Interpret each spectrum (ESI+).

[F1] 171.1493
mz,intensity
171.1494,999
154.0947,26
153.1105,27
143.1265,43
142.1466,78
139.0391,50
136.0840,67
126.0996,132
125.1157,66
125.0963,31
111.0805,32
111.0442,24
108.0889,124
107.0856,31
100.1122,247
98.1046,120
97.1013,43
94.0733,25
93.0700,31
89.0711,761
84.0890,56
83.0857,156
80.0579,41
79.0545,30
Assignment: C9H19N2O+; most likely C9H18N2O as [M+H]+. No structure assigned. Elutes at 328 s.
Fragment ions: 83.0857 C6H11+ (loss of C3H8N2O) | 89.0711 C3H9N2O+ (loss of C6H10) | 93.0700 C7H9+ (loss of C2H10N2O) | 97.1013 C7H13+ (loss of C2H6N2O) | 100.1122 C6H14N+ (loss of C3H5NO) | 107.0856 C8H11+ (loss of CH8N2O) | 111.0805 C7H11O+ (loss of C2H8N2) | 125.0963 C8H13O+ (loss of CH6N2) | 171.1494 precursor

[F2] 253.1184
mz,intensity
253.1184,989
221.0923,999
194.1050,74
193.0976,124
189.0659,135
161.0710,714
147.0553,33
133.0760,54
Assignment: C12H17N2O4+; most likely C12H16N2O4 as [M+H]+. No structure assigned. Elutes at 330 s.
Structure candidates for C12H16N2O4 [M+H]+, most likely first: methyl 3-[5-(3-methoxy-3-oxopropyl)pyrazin-2-yl]propanoate, COC(=O)CCc1cnc(CCC(=O)OC)cn1, p=11% | not listed, p=89%
Fragment ions: 133.0760 C8H9N2+ (loss of C4H8O4) | 161.0710 C9H9N2O+ (loss of C3H8O3) | 189.0659 C10H9N2O2+ (loss of C2H8O2) | 193.0976 C10H13N2O2+ (loss of C2H4O2) | 221.0923 C11H13N2O3+ (loss of CH4O) | 253.1184 precursor

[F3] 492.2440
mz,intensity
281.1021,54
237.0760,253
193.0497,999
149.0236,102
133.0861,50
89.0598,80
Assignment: C22H38NO11+; most likely C22H34O11 as [M+NH4]+. No structure assigned. Likely class: Benzene and substituted derivatives. Elutes at 337 s.
Fragment ions: 89.0598 C4H9O2+ | 133.0861 C6H13O3+ | 149.0236 C8H5O3+ | 193.0497 C10H9O4+ | 237.0760 C12H13O5+

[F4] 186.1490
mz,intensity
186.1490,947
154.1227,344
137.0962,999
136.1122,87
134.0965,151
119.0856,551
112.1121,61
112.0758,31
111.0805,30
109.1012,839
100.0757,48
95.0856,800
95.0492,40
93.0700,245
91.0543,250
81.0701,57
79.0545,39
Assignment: The ion is C10H20NO2+. Elutes at 340 s.
Fragment ions: 81.0701 C6H9+ (loss of C4H11NO2) | 91.0543 C7H7+ (loss of C3H13NO2) | 93.0700 C7H9+ (loss of C3H11NO2) | 95.0492 C6H7O+ (loss of C4H13NO) | 95.0856 C7H11+ (loss of C3H9NO2) | 100.0757 C5H10NO+ (loss of C5H10O) | 109.1012 C8H13+ (loss of C2H7NO2) | 112.1121 C7H14N+ (loss of C3H6O2) | 119.0856 C9H11+ (loss of CH9NO2) | 134.0965 C9H12N+ (loss of CH8O2) | 136.1122 C9H14N+ (loss of CH6O2) | 137.0962 C9H13O+ (loss of CH7NO) | 154.1227 C9H16NO+ (loss of CH4O) | 186.1490 precursor

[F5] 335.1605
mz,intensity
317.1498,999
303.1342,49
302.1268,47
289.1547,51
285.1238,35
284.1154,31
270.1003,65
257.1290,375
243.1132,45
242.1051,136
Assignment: C17H23N2O5+; most likely C17H22N2O5 as [M+H]+. No structure assigned. Elutes at 340 s.
Fragment ions: 242.1051 C14H14N2O2+• | 243.1132 C14H15N2O2+ (loss of C3H8O3) | 257.1290 C15H17N2O2+ (loss of C2H6O3) | 289.1547 C16H21N2O3+ (loss of CH2O2) | 303.1342 C16H19N2O4+ (loss of CH4O) | 317.1498 C17H21N2O4+ (loss of H2O)

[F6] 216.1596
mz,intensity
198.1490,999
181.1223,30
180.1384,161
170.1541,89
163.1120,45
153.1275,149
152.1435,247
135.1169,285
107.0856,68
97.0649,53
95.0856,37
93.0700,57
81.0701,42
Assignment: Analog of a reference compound (CCCC(C)CC(CN)CC(=O)O); mass difference +27.9949, +CO. (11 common, 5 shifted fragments) So [M+H]+ of C11H21NO3. The scaffold is a hypothesis. Elutes at 342 s.
Fragment ions: 81.0701 C6H9+ (loss of C5H13NO3) | 93.0700 C7H9+ (loss of C4H13NO3) | 95.0856 C7H11+ (loss of C4H11NO3) | 97.0649 C6H9O+ (loss of C5H13NO2) | 107.0856 C8H11+ (loss of C3H11NO3) | 135.1169 C10H15+ (loss of CH7NO3) | 152.1435 C10H18N+ (loss of CH2O2 + H2O) | 153.1275 C10H17O+ (loss of CH5NO2) | 163.1120 C11H15O+ (loss of 2 H2O + NH3) | 170.1541 C10H20NO+ (loss of CH2O2) | 180.1384 C11H18NO+ (loss of 2 H2O) | 181.1223 C11H17O2+ (loss of H2O + NH3) | 198.1490 C11H20NO2+ (loss of H2O)

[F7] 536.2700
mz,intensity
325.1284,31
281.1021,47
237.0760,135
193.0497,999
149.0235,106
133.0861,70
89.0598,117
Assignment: C24H42NO12+; most likely C24H38O12 as [M+NH4]+. No structure assigned. Elutes at 345 s.
Structure candidates for C24H38O12 [M+NH4]+, most likely first: O=C(OCCOCCOCCOCCO)c1ccc(C(=O)OCCOCCOCCOCCO)cc1, p=49% | O=C(OCCOCCOCCOCCO)c1ccccc1C(=O)OCCOCCOCCOCCO, p=11% | not listed, p=40%
Fragment ions: 89.0598 C4H9O2+ | 133.0861 C6H13O3+ | 149.0235 C8H5O3+ | 193.0497 C10H9O4+ | 237.0760 C12H13O5+ | 281.1021 C14H17O6+

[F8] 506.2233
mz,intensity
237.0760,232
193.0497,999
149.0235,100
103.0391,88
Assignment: C22H36NO12+; most likely C22H32O12 as [M+NH4]+. No structure assigned. Elutes at 345 s.
Fragment ions: 103.0391 C4H7O3+ | 149.0235 C8H5O3+ | 193.0497 C10H9O4+ | 237.0760 C12H13O5+

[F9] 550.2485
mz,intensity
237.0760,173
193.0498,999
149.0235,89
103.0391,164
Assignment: C24H40NO13+; most likely C24H36O13 as [M+NH4]+. No structure assigned. Likely class: Benzene and substituted derivatives. Elutes at 353 s.
Fragment ions: 103.0391 C4H7O3+ | 149.0235 C8H5O3+ | 193.0498 C10H9O4+ | 237.0760 C12H13O5+

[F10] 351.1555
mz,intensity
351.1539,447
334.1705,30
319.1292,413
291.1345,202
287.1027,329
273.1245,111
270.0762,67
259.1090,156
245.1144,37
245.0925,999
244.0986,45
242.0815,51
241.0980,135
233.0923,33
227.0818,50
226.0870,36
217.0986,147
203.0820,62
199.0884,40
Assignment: The ion is C17H23N2O6+. Elutes at 359 s.
Fragment ions: 203.0820 C11H11N2O2+ (loss of C6H12O4) | 241.0980 C14H13N2O2+ (loss of C3H10O4) | 242.0815 C14H12NO3+ (loss of C3H11NO3) | 245.0925 C13H13N2O3+ (loss of C4H10O3) | 259.1090 C14H15N2O3+ (loss of C3H8O3) | 270.0762 C15H12NO4+ (loss of C2H11NO2) | 273.1245 C15H17N2O3+ (loss of C2H6O3) | 287.1027 C15H15N2O4+ (loss of C2H8O2) | 291.1345 C15H19N2O4+ (loss of C2H4O2) | 319.1292 C16H19N2O5+ (loss of CH4O) | 351.1539 precursor

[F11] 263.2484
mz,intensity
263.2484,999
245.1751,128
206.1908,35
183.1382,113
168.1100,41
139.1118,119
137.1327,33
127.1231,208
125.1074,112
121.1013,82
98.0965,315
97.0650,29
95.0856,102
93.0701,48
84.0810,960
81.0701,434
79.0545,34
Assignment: The ion is C17H31N2+. Elutes at 366 s.
Fragment ions: 81.0701 C6H9+ (loss of C11H22N2) | 84.0810 C5H10N+ (loss of C12H21N) | 93.0701 C7H9+ (loss of C10H22N2) | 95.0856 C7H11+ (loss of C10H20N2) | 98.0965 C6H12N+ (loss of C11H19N) | 121.1013 C9H13+ (loss of C8H18N2) | 125.1074 C7H13N2+ (loss of C10H18) | 127.1231 C7H15N2+ (loss of C10H16) | 263.2484 precursor

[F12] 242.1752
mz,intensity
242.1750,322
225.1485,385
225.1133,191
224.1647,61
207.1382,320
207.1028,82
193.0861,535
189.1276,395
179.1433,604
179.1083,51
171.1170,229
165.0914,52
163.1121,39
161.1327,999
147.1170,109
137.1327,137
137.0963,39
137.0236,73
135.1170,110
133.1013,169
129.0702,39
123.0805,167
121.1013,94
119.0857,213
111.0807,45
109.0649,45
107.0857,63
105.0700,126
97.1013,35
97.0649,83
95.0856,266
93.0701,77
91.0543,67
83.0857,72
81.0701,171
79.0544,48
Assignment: The ion is C13H24NO3+. Elutes at 375 s.
Fragment ions: 79.0544 C6H7+ (loss of C7H17NO3) | 81.0701 C6H9+ (loss of C7H15NO3) | 83.0857 C6H11+ (loss of C7H13NO3) | 91.0543 C7H7+ (loss of C6H17NO3) | 93.0701 C7H9+ (loss of C6H15NO3) | 95.0856 C7H11+ (loss of C6H13NO3) | 97.0649 C6H9O+ (loss of C7H15NO2) | 105.0700 C8H9+ (loss of C5H15NO3) | 107.0857 C8H11+ (loss of C5H13NO3) | 109.0649 C7H9O+ (loss of C6H15NO2) | 111.0807 C7H11O+ (loss of C6H13NO2) | 119.0857 C9H11+ (loss of C4H13NO3) | 121.1013 C9H13+ (loss of C4H11NO3) | 123.0805 C8H11O+ (loss of C5H13NO2) | 133.1013 C10H13+ (loss of C3H11NO3) | 135.1170 C10H15+ (loss of C3H9NO3) | 137.1327 C10H17+ (loss of C3H7NO3) | 147.1170 C11H15+ (loss of C2H9NO3) | 161.1327 C12H17+ (loss of CH7NO3) | 165.0914 C10H13O2+ (loss of C3H11NO) | 171.1170 C13H15+ (loss of H9NO3) | 179.1433 C12H19O+ (loss of CH5NO2) | 189.1276 C13H17O+ (loss of 2 H2O + NH3) | 207.1382 C13H19O2+ (loss of H2O + NH3) | 224.1647 C13H22NO2+ (loss of H2O) | 225.1485 C13H21O3+ (loss of NH3) | 242.1750 precursor

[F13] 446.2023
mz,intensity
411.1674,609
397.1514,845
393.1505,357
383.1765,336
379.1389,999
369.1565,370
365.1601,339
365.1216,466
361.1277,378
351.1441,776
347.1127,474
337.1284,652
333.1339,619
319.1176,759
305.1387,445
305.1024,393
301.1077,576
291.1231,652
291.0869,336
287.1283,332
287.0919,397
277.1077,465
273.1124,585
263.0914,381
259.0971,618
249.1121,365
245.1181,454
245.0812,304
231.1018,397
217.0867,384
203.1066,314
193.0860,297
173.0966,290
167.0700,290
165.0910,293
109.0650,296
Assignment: C20H32NO10+; most likely C20H28O10 as [M+NH4]+. No structure assigned. Elutes at 377 s.
Fragment ions: 109.0650 C7H9O+ | 165.0910 C10H13O2+ | 167.0700 C9H11O3+ | 173.0966 C12H13O+ | 193.0860 C11H13O3+ | 203.1066 C13H15O2+ | 217.0867 C13H13O3+ | 231.1018 C14H15O3+ | 245.0812 C14H13O4+ | 245.1181 C15H17O3+ | 249.1121 C14H17O4+ (loss of C6H15NO6) | 287.1283 C17H19O4+ (loss of C3H13NO6) | 301.1077 C17H17O5+ (loss of C3H15NO5) | 305.1387 C17H21O5+ (loss of C3H11NO5) | 319.1176 C17H19O6+ (loss of C3H13NO4) | 333.1339 C18H21O6+ (loss of C2H11NO4) | 337.1284 C17H21O7+ (loss of C3H11NO3) | 347.1127 C18H19O7+ (loss of C2H13NO3) | 351.1441 C18H23O7+ (loss of C2H9NO3) | 361.1277 C19H21O7+ (loss of CH11NO3) | 365.1601 C19H25O7+ (loss of CH7NO3) | 379.1389 C19H23O8+ (loss of CH9NO2)

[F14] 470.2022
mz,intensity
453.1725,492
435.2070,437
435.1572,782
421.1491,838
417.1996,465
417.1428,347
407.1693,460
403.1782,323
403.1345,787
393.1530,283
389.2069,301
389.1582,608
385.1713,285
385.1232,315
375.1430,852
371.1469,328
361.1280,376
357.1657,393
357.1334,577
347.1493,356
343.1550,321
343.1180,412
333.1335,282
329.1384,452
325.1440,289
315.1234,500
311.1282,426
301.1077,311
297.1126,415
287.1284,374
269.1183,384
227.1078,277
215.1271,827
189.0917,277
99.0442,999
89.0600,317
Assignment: The ion is C22H32NO10+. Elutes at 377 s.
Fragment ions: 89.0600 C4H9O2+ | 99.0442 C5H7O2+ | 189.0917 C12H13O2+ | 215.1271 C11H19O4+ | 227.1078 C15H15O2+ | 287.1284 C17H19O4+ (loss of C5H13NO6) | 311.1282 C19H19O4+ (loss of C3H13NO6) | 325.1440 C20H21O4+ (loss of C2H11NO6) | 329.1384 C19H21O5+ (loss of C3H11NO5) | 333.1335 C18H21O6+ (loss of C4H11NO4) | 343.1180 C19H19O6+ (loss of C3H13NO4) | 343.1550 C20H23O5+ (loss of C2H9NO5) | 347.1493 C19H23O6+ (loss of C3H9NO4) | 357.1334 C20H21O6+ (loss of C2H11NO4) | 361.1280 C19H21O7+ (loss of C3H11NO3) | 417.1996 C19H31NO9+• | 421.1491 C21H25O9+ (loss of CH7NO)

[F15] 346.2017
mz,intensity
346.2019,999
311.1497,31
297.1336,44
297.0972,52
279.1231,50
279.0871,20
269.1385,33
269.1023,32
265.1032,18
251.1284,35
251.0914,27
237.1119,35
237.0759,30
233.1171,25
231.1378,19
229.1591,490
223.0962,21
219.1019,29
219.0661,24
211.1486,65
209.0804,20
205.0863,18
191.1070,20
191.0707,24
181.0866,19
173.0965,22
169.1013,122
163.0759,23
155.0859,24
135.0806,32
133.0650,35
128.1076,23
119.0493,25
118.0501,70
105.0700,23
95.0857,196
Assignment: The ion is C20H28NO4+. Elutes at 378 s.
Fragment ions: 95.0857 C7H11+ | 105.0700 C8H9+ | 118.0501 C4H8NO3+ | 119.0493 C8H7O+ | 128.1076 C7H14NO+ | 133.0650 C9H9O+ | 135.0806 C9H11O+ | 155.0859 C12H11+ (loss of C8H17NO4) | 163.0759 C10H11O2+ (loss of C10H17NO2) | 169.1013 C13H13+ (loss of C7H15NO4) | 173.0965 C12H13O+ (loss of C8H15NO3) | 191.0707 C11H11O3+ (loss of C9H17NO) | 191.1070 C12H15O2+ (loss of C8H13NO2) | 209.0804 C11H13O4+ (loss of C9H15N) | 211.1486 C16H19+ (loss of C4H9NO4) | 219.0661 C12H11O4+ (loss of C8H17N) | 219.1019 C13H15O3+ (loss of C7H13NO) | 223.0962 C12H15O4+ (loss of C8H13N) | 229.1591 C16H21O+ (loss of C4H7NO3) | 233.1171 C14H17O3+ (loss of C6H11NO) | 237.1119 C13H17O4+ (loss of C7H11N) | 251.1284 C14H19O4+ (loss of C6H9N) | 346.2019 precursor

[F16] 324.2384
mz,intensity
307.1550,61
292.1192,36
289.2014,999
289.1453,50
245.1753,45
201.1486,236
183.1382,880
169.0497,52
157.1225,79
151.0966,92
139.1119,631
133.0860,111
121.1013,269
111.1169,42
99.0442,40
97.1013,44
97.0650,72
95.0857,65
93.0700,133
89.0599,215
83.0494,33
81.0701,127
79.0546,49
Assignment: C15H34NO6+; most likely C15H30O6 as [M+NH4]+. No structure assigned. Elutes at 379 s.
Structure candidates for C15H30O6 [M+NH4]+, most likely first: O=C(CCCCCCCCO)OCCOCCOCCO (in silico), p=7% | O=C(O)CCCCCCCCOCCOCCOCCO (in silico), p=3% | not listed, p=90%
Fragment ions: 79.0546 C6H7+ | 81.0701 C6H9+ | 89.0599 C4H9O2+ | 93.0700 C7H9+ | 95.0857 C7H11+ | 97.0650 C6H9O+ | 97.1013 C7H13+ | 111.1169 C8H15+ | 121.1013 C9H13+ | 133.0860 C6H13O3+ (loss of C9H21NO3) | 139.1119 C9H15O+ (loss of C6H19NO5) | 151.0966 C6H15O4+ (loss of C9H19NO2) | 157.1225 C9H17O2+ (loss of C6H17NO4) | 245.1753 C13H25O4+ (loss of C2H9NO2) | 289.2014 C15H29O5+ (loss of H2O + NH3)

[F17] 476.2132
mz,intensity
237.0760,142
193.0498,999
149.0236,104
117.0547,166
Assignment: Best ion formula, uncertain: C21H34NO11+. Another ion of the same compound would help confirm this. Elutes at 384 s.
Fragment ions: 117.0547 C5H9O3+ | 149.0236 C8H5O3+ | 193.0498 C10H9O4+ | 237.0760 C12H13O5+

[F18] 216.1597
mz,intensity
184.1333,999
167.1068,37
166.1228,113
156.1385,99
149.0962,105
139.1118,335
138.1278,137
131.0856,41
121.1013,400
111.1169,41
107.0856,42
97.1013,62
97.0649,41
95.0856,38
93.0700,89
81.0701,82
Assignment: C11H22NO3+; most likely C11H21NO3 as [M+H]+. No structure assigned. Elutes at 385 s.
Fragment ions: 81.0701 C6H9+ (loss of C5H13NO3) | 93.0700 C7H9+ (loss of C4H13NO3) | 97.0649 C6H9O+ (loss of C5H13NO2) | 97.1013 C7H13+ (loss of C4H9NO3) | 107.0856 C8H11+ (loss of C3H11NO3) | 111.1169 C8H15+ (loss of C3H7NO3) | 121.1013 C9H13+ (loss of C2H9NO3) | 131.0856 C10H11+ (loss of CH11NO3) | 138.1278 C9H16N+ (loss of C2H6O3) | 139.1118 C9H15O+ (loss of C2H7NO2) | 149.0962 C10H13O+ (loss of CH9NO2) | 156.1385 C9H18NO+ (loss of C2H4O2) | 166.1228 C10H16NO+ (loss of CH6O2) | 184.1333 C10H18NO2+ (loss of CH4O)

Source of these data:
Source given for the study: Ocean Environmental Samples
Mass spectrometer: Q Exactive
Study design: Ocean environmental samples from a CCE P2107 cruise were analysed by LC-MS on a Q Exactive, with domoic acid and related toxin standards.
Method: Q Exactive
Setting: ocean, CCE P2107 cruise
Data set: 220420 CCEP2107JA EnvMetabOrbi
